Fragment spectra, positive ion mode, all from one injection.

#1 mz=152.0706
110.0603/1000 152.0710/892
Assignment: Putatively Acetaminophen (C8H9NO2, [M+H]+): CC(=O)Nc1ccc(O)cc1 Ambiguous: 2-Acetamidophenol (CC(=O)Nc1ccccc1O) fits too. Belongs to Phenols.

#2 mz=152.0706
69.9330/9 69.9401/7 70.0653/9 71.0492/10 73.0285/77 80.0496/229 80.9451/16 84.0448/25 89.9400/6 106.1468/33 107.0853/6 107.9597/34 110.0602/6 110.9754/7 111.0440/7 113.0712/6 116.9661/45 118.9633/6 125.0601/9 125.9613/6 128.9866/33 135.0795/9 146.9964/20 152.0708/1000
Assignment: Composition C8H10NO2+; not identified further.

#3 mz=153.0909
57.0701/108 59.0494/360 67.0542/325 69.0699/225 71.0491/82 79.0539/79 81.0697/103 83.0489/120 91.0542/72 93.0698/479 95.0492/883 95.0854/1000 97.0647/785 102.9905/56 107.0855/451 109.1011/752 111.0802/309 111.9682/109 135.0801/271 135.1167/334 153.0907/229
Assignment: Peaks explained: 109.1011 C8H13+, 97.0647 C6H9O+, 95.0854 C7H11+, 95.0492 C6H7O+. Likely formula C9H12O2 ([M+H]+, ion C9H13O2+).
Possible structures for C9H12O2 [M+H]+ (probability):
2-Propenyl 2,4-hexadienoate, C=CCOC(=O)C=CC=CC, p=0.10
not listed, p=0.90

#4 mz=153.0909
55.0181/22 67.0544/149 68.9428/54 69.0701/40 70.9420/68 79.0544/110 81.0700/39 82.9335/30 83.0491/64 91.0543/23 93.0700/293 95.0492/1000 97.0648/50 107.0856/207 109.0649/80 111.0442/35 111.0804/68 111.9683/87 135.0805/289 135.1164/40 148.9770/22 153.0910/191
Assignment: Main product ions: 135.0805 C9H11O+, 107.0856 C8H11+, 95.0492 C6H7O+, 93.0700 C7H9+, 79.0544 C6H7+, 67.0544 C5H7+. Composition C9H13O2+; not identified further.

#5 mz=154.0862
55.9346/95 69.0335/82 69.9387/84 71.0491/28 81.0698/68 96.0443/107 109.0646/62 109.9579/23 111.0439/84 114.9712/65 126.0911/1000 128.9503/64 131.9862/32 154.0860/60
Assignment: Fragment formulas: 126.0911 C7H12NO+, 111.0439 C6H7O2+, 109.0646 C7H9O+, 96.0443 C5H6NO+, 81.0698 C6H9+, 69.0335 C4H5O+. Composition C8H12NO2+; not identified further.

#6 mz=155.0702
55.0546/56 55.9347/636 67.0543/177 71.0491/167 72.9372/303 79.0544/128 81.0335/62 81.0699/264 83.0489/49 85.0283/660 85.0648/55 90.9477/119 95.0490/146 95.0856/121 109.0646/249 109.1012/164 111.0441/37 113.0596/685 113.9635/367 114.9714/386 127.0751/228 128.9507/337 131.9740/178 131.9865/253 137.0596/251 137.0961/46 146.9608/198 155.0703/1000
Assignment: Peaks explained: 113.0596 C6H9O2+, 85.0283 C4H5O2+, 81.0699 C6H9+. Composition C8H11O3+; not identified further.

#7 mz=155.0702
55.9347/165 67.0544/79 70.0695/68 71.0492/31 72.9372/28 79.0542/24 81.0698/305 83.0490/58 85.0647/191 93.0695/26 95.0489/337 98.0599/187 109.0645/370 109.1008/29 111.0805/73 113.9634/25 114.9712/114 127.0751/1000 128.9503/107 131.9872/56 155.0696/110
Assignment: Peaks explained: 127.0751 C7H11O2+, 109.0645 C7H9O+, 95.0489 C6H7O+, 85.0647 C5H9O+, 81.0698 C6H9+, 67.0544 C5H7+. Composition C8H11O3+; not identified further.

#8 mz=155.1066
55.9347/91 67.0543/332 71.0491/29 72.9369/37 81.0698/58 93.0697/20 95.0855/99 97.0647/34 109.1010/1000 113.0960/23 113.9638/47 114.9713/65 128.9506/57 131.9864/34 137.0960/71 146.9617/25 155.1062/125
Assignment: Fragments: 109.1010 C8H13+, 67.0543 C5H7+. Likely formula C9H14O2 ([M+H]+, ion C9H15O2+).

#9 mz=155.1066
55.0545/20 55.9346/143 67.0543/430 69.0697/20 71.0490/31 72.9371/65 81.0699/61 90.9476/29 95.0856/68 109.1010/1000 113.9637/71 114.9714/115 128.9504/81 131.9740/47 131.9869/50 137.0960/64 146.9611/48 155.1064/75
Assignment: Fragment formulas: 109.1010 C8H13+, 95.0856 C7H11+, 67.0543 C5H7+. Likely formula C9H14O2 ([M+H]+, ion C9H15O2+).

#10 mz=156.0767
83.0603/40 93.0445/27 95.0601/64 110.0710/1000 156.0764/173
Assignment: Assigned ions: 110.0710 C5H8N3+, 95.0601 C5H7N2+, 83.0603 C4H7N2+. Best structure, with high confidence: histidine, NC(Cc1c[nH]cn1)C(=O)O (C6H9N3O2, [M+H]+). Class: Carboxylic acids and derivatives.
Possible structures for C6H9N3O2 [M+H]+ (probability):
histidine, NC(Cc1c[nH]cn1)C(=O)O, p=0.91
not listed, p=0.09

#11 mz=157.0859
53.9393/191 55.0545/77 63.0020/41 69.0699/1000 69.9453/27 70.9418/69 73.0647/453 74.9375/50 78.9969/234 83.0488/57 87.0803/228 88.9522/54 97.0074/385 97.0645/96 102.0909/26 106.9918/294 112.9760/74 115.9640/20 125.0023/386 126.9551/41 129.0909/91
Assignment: Composition C8H13O3+; not identified further.
Possible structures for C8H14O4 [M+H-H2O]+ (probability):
5-methoxy-3,3-dimethyl-5-oxopentanoic acid, COC(=O)CC(C)(C)CC(=O)O, p=0.15
not listed, p=0.85

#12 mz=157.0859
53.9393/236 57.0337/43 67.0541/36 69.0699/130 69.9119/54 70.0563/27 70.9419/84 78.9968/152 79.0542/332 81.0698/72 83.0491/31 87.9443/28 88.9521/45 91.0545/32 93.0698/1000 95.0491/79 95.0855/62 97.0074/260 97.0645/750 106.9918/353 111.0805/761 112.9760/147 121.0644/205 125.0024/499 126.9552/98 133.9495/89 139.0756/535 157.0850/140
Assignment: Likely formula C8H12O3 ([M+H]+, ion C8H13O3+).
Possible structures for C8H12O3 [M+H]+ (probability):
5-(3-oxobutyl)oxolan-2-one, CC(=O)CCC1CCC(=O)O1, p=0.16
6-(2-oxopropyl)oxan-2-one, CC(=O)CC1CCCC(=O)O1, p=0.06
not listed, p=0.78
